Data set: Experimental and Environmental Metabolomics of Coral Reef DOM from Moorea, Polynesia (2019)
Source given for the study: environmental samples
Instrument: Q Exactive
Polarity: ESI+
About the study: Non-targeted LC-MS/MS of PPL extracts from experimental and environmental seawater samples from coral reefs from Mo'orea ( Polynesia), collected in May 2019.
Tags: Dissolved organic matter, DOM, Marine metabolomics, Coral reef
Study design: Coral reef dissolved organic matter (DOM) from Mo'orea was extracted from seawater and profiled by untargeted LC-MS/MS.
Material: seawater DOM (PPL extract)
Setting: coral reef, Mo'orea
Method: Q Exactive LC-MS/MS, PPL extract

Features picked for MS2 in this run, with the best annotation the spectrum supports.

{"spectrum": 1, "parentMz": 484.3477, "charge": "1+", "rtSec": 535, "mzs": [95.0856,101.0598,107.0855,117.0911,133.1012,135.0804,159.1017,367.2279,385.2380,395.2210,413.2325,431.2432,449.2545,467.2661], "intensities": [2,100,2,2,2,2,2,2,4,5,14,14,10,3], "label": ["","C5H9O2+","","","","","","","","","","","",""]}
Annotation: Ion C23H50NO9+, likely [M+NH4]+ of C23H46O9; structure open.

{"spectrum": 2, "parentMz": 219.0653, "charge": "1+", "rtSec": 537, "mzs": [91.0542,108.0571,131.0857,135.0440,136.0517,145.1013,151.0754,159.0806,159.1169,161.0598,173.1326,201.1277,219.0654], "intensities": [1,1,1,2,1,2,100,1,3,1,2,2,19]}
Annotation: Best ion formula, uncertain: C12H11O4+.

{"spectrum": 3, "parentMz": 512.3217, "charge": "1+", "rtSec": 538, "mzs": [107.0856,123.0805,131.0857,135.0806,145.1012,381.2428,395.2595,405.2425,413.2722,423.2531,441.2639,459.2754,477.2856,495.2957], "intensities": [16,11,11,14,12,14,17,36,13,80,100,90,64,40], "label": ["C8H11+","C8H11O+","C10H11+","C9H11O+","C11H13+","C25H33O3+","C26H35O3+","","","C27H35O4+ (H11NO4 lost)","C27H37O5+ (H9NO3 lost)","C27H39O6+ (2 H2O + NH3 lost)","C27H41O7+ (H2O + NH3 lost)","C27H43O8+ (NH3 lost)"]}
Annotation: Ion C27H46NO8+, likely [M+NH4]+ of C27H42O8; structure open.

{"spectrum": 4, "parentMz": 530.3477, "charge": "1+", "rtSec": 539, "mzs": [82.0653,94.0651,107.0856,112.0758,119.0855,121.1014,123.0805,145.1014,149.0961,159.1169,187.1483,476.3164,494.3266,512.3386], "intensities": [100,23,22,26,24,23,26,38,25,32,28,43,31,24], "label": ["C5H8N+","C6H8N+","C8H11+","C6H10NO+","C9H11+","C9H13+","C8H11O+","C11H13+","C10H13O+","C12H15+","C14H19+","C31H42NO3+ (3 H2O lost)","C31H44NO4+ (2 H2O lost)","C31H46NO5+ (H2O lost)"]}
Annotation: Composition C31H48NO6+; not identified further.

{"spectrum": 5, "parentMz": 263.1642, "charge": "1+", "rtSec": 540, "mzs": [81.0701,93.0700,95.0856,105.0700,107.0856,119.0856,133.1013,145.1012,157.1013,161.0962,185.1325,203.1430,245.1538,263.1644], "intensities": [55,50,60,55,64,58,52,59,51,49,59,56,73,100], "label": ["C6H9+","C7H9+","C7H11+","C8H9+","C8H11+","C9H11+","C10H13+","C11H13+","C12H13+","C11H13O+","C14H17+ (C2H6O3 lost)","C14H19O+ (C2H4O2 lost)","C16H21O2+ (H2O lost)","C16H23O3+ (precursor)"]}
Annotation: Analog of Damsin (C=C1C(=O)OC2C1CCC(C)C1CCC(=O)C12C); mass difference +14.0157, +CH2. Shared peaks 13, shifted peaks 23. Likely C16H22O3, observed as [M+H]+. Probably one more CH2 (methylated form or homolog); the site is not known. The scaffold is a hypothesis.

{"spectrum": 6, "parentMz": 363.2167, "charge": "1+", "rtSec": 541, "mzs": [81.0700,93.0700,95.0856,105.0699,107.0856,109.0648,119.0856,121.1012,123.0805,133.1010,145.1013,159.1170,345.2067,363.2162], "intensities": [42,46,100,42,51,40,41,38,44,48,44,46,57,79], "label": ["C6H9+","C7H9+","C7H11+","C8H9+","C8H11+","C7H9O+","C9H11+","C9H13+","C8H11O+","C10H13+","C11H13+","C12H15+","C21H29O4+ (H2O lost)","C21H31O5+ (precursor)"]}
Annotation: Ion C21H31O5+, likely [M+H]+ of C21H30O5; structure open.

{"spectrum": 7, "parentMz": 432.3109, "charge": "1+", "rtSec": 542, "mzs": [91.0543,93.0701,95.0856,96.0808,107.0856,109.1014,119.0856,136.1123,137.0964,147.1170,189.1275,396.2902,414.3011,432.3111], "intensities": [15,10,13,8,8,6,56,8,7,20,15,100,17,25], "label": ["C7H7+","C7H9+","C7H11+","C6H10N+","C8H11+","C8H13+","C9H11+","C9H14N+","C9H13O+","C11H15+","C13H17O+","C26H38NO2+ (2 H2O lost)","C26H40NO3+ (H2O lost)","C26H42NO4+ (precursor)"]}
Annotation: Composition C26H42NO4+; not identified further.

{"spectrum": 8, "parentMz": 191.1430, "charge": "1+", "rtSec": 543, "mzs": [81.0701,93.0700,95.0856,105.0700,107.0856,121.1012,131.0856,133.1012,135.0804,145.1012,150.0266,173.0962,173.1326,191.1429], "intensities": [26,13,72,38,100,12,36,48,14,43,20,34,37,62], "label": ["C6H9+","C7H9+ (C6H10O lost)","C7H11+ (C6H8O lost)","C8H9+ (C5H10O lost)","C8H11+ (C5H8O lost)","C9H13+ (C4H6O lost)","C10H11+ (C3H8O lost)","C10H13+ (C3H6O lost)","C9H11O+ (C4H8 lost)","C11H13+ (C2H6O lost)","","","C13H17+ (H2O lost)","C13H19O+ (precursor)"]}
Annotation: Composition C13H19O+; not identified further.

{"spectrum": 9, "parentMz": 447.2379, "charge": "1+", "rtSec": 544, "mzs": [93.0700,95.0857,105.0701,107.0855,109.1015,119.0855,121.1012,131.0857,133.1012,145.1012,159.1170,201.1639,261.1854,447.2393], "intensities": [27,27,19,26,19,25,24,26,26,37,27,46,100,65], "label": ["C7H9+","C7H11+","C8H9+","C8H11+","C8H13+","C9H11+","C9H13+","C10H11+","C10H13+","C11H13+","C12H15+","C15H21+","C17H25O2+","C25H35O7+ (precursor)"]}
Annotation: Composition C25H35O7+; not identified further.

{"spectrum": 10, "parentMz": 652.3535, "charge": "1+", "rtSec": 548, "mzs": [83.0493,95.0856,101.0597,111.0441,129.0546,147.0654,169.0858,187.0966,227.1277,245.1385,373.1861,431.2285,559.2779,617.3170], "intensities": [9,5,13,49,18,5,19,60,17,100,23,19,7,12], "label": ["C5H7O+","C7H11+","C5H9O2+","C6H7O2+","C6H9O3+","C6H11O4+","C9H13O3+","C9H15O4+","C12H19O4+","C12H21O5+","C18H29O8+","C21H35O9+","","C30H49O13+ (H2O + NH3 lost)"]}
Annotation: Ion C30H54NO14+, likely [M+NH4]+ of C30H50O14; structure open. Likely class: Carboxylic acids and derivatives.

{"spectrum": 11, "parentMz": 356.2223, "charge": "1+", "rtSec": 554, "mzs": [95.0856,109.1011,119.0855,121.1012,163.0755,294.2219,302.1906,303.1952,307.1534,320.2012,321.1690,321.2057,338.2120,356.2244], "intensities": [18,15,17,17,19,100,24,17,14,79,15,20,75,80], "label": ["C7H11+","C8H13+","C9H11+","C9H13+","C10H11O2+","C21H28N+ (CH2O3 lost)","C22H24N+ (3 H2O lost)","C19H27O3+ (C3H3N lost)","","C22H26NO+ (2 H2O lost)","","","C22H28NO2+ (H2O lost)","C22H30NO3+ (precursor)"]}
Annotation: Composition C22H30NO3+; not identified further.

{"spectrum": 12, "parentMz": 395.1680, "charge": "1+", "rtSec": 555, "mzs": [81.0701,93.0700,95.0856,105.0700,107.0857,109.1012,119.0858,121.1014,133.1008,135.0808,145.1015,149.0965,159.1173,395.1673], "intensities": [16,12,23,12,18,16,13,14,13,11,16,11,12,100], "label": ["C6H9+","C7H9+","C7H11+","C8H9+","C8H11+","C8H13+","C9H11+","C9H13+","C10H13+","C9H11O+","C11H13+","C10H13O+","C12H15+","C18H28NaO8+ (precursor)"]}
Annotation: Ion C18H28NaO8+, likely [M+Na]+ of C18H28O8; structure open. This ion alone may not settle the call.

{"spectrum": 13, "parentMz": 171.1379, "charge": "1+", "rtSec": 556, "mzs": [79.0544,83.0493,83.0857,93.0699,95.0855,97.0649,99.0805,100.1121,111.1169,121.1013,139.1118,142.1467,156.0936,171.1379], "intensities": [9,14,5,11,6,11,45,11,6,5,43,5,6,100], "label": ["C6H7+ (C4H12O2 lost)","C5H7O+ (C5H12O lost)","C6H11+ (C4H8O2 lost)","C7H9+ (C3H10O2 lost)","C7H11+ (C3H8O2 lost)","C6H9O+ (C4H10O lost)","C6H11O+ (C4H8O lost)","","C8H15+ (C2H4O2 lost)","C9H13+ (CH6O2 lost)","C9H15O+ (CH4O lost)","","","C10H19O2+ (precursor)"]}
Annotation: Composition C10H19O2+; not identified further.

{"spectrum": 14, "parentMz": 333.2424, "charge": "1+", "rtSec": 557, "mzs": [83.0493,91.0543,93.0700,95.0492,95.0856,105.0699,107.0856,113.0962,119.0856,121.1012,133.1013,157.1013,159.1169,175.1118], "intensities": [55,62,60,57,100,59,80,57,89,58,58,76,55,61], "label": ["C5H7O+","C7H7+","C7H9+","","C7H11+","C8H9+","C8H11+","C7H13O+","C9H11+","C9H13+","C10H13+","C12H13+","C12H15+","C12H15O+"]}
Annotation: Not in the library, but it fragments like nandrolone (CC12CCC3C4=C(CCC3C1CCC2O)CC(=O)CC4) offset by +58.0419 = +C3H6O. (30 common, 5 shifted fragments) Ion C21H33O3+, neutral C21H32O3. The formula is firmer than the structure.

{"spectrum": 15, "parentMz": 348.2168, "charge": "1+", "rtSec": 557, "mzs": [107.0856,118.0863,162.1124,171.1170,225.1640,229.1227,253.1593,267.1750,269.1896,271.1693,285.1845,295.1689,313.1796,331.1902], "intensities": [29,75,23,51,31,31,32,44,37,100,61,52,99,94], "label": ["C8H11+","","C7H16NO3+","C13H15+","C17H21+","C15H17O2+","C18H21O+ (C2H9NO3 lost)","C19H23O+ (CH7NO3 lost)","C19H25O+ (CH5NO3 lost)","C18H23O2+ (C2H7NO2 lost)","C19H25O2+ (CH5NO2 lost)","C20H23O2+ (2 H2O + NH3 lost)","C20H25O3+ (H2O + NH3 lost)","C20H27O4+ (NH3 lost)"]}
Annotation: Composition C20H30NO4+; not identified further.

{"spectrum": 16, "parentMz": 506.4203, "charge": "1+", "rtSec": 558, "mzs": [81.0701,84.0809,93.0699,95.0856,107.0856,109.1011,119.0855,121.1012,334.3107,362.3056,452.3879,470.3996,488.4101,506.4205], "intensities": [2,6,3,2,3,2,2,2,2,6,4,17,93,100], "label": ["","C5H10N+","","","","","","","","C23H40NO2+","","C31H52NO2+ (2 H2O lost)","C31H54NO3+ (H2O lost)","C31H56NO4+ (precursor)"]}
Annotation: Composition C31H56NO4+; not identified further.

{"spectrum": 17, "parentMz": 321.2061, "charge": "1+", "rtSec": 559, "mzs": [81.0701,95.0856,107.0855,109.1012,119.0856,121.1012,173.1326,189.1275,219.1381,257.1901,259.2059,275.2010,303.1954,321.2053], "intensities": [44,53,53,57,47,46,44,47,72,92,61,100,71,67], "label": ["C6H9+","C7H11+","C8H11+","C8H13+","C9H11+","C9H13+","C13H17+","C13H17O+","C14H19O2+","C18H25O+ (CH2O2 + H2O lost)","C18H27O+ (CH2O3 lost)","C18H27O2+ (CH2O2 lost)","C19H27O3+ (H2O lost)","C19H29O4+ (precursor)"]}
Annotation: Ion C19H29O4+, likely [M+H]+ of C19H28O4; structure open.

{"spectrum": 18, "parentMz": 298.2015, "charge": "1+", "rtSec": 563, "mzs": [81.0701,150.0915,152.0708,159.1172,168.1021,170.0814,179.1432,220.1694,235.1692,263.1653,263.1999,266.1753,281.1750,298.2017], "intensities": [3,3,22,4,39,9,20,3,3,4,3,25,4,100], "label": ["C6H9+","C9H12NO+","C8H10NO2+","C12H15+","C9H14NO2+","C8H12NO3+","C12H19O+","C14H22NO+ (C2H6O3 lost)","C15H23O2+ (CH5NO2 lost)","C16H23O3+ (H2O + NH3 lost)","","C15H24NO3+ (CH4O lost)","C16H25O4+ (NH3 lost)","C16H28NO4+ (precursor)"]}
Annotation: Composition C16H28NO4+; not identified further.

{"spectrum": 19, "parentMz": 308.2221, "charge": "1+", "rtSec": 566, "mzs": [85.0650,119.0856,133.1013,157.1014,171.1170,173.1327,191.1430,213.1638,215.1433,231.1744,233.1538,255.1745,273.1850,291.1951], "intensities": [40,34,57,12,13,67,12,37,38,33,46,19,100,39], "label": ["C5H9O+","C9H11+","C10H13+","C12H13+","","C13H17+","C13H19O+","C16H21+ (C2H9NO3 lost)","C15H19O+ (C3H11NO2 lost)","C16H23O+ (C2H7NO2 lost)","C15H21O2+ (C3H9NO lost)","C18H23O+ (2 H2O + NH3 lost)","C18H25O2+ (H2O + NH3 lost)","C18H27O3+ (NH3 lost)"]}
Annotation: Composition C18H30NO3+; not identified further.

{"spectrum": 20, "parentMz": 443.3157, "charge": "1+", "rtSec": 566, "mzs": [81.0701,93.0700,95.0856,105.0700,107.0856,119.0857,133.1012,145.1014,171.1170,172.1205,187.1483,188.1516,425.3064,443.3166], "intensities": [54,74,58,63,100,60,92,67,69,51,71,74,93,54], "label": ["C6H9+","C7H9+","C7H11+","C8H9+","C8H11+","C9H11+","C10H13+","C11H13+","C13H15+","","C14H19+","","C28H41O3+ (H2O lost)","C28H43O4+ (precursor)"]}
Annotation: Ion C28H43O4+, likely [M+H]+ of C28H42O4; structure open.
